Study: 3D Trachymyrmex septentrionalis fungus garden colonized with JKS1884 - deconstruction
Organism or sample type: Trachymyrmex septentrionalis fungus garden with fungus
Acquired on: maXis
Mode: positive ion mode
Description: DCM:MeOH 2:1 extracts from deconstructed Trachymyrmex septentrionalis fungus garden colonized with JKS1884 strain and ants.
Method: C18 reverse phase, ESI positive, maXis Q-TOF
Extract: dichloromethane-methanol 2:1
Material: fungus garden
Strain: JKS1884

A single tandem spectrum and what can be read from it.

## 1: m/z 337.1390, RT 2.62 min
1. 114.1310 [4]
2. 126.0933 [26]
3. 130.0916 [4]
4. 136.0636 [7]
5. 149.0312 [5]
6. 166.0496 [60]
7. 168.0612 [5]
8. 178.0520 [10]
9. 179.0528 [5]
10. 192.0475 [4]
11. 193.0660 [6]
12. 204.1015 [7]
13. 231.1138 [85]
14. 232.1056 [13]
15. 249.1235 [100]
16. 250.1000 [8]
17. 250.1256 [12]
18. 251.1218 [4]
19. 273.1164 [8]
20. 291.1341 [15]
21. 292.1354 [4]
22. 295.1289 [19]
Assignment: Ion C16H21N2O6+, likely [M+H]+ of C16H20N2O6; structure open. Likely class: Carboxylic acids and derivatives.
Fragment ions: 166.0496 C8H8NO3+ (C8H13NO3 lost); 193.0660 C14H9O+ (C2H12N2O5 lost); 204.1015 C12H14NO2+ (C4H7NO4 lost); 231.1138 C13H15N2O2+ (C3H6O4 lost); 249.1235 C13H17N2O3+ (C3H4O3 lost); 291.1341 C15H19N2O4+ (CH2O2 lost); 295.1289 C14H19N2O5+ (C2H2O lost)
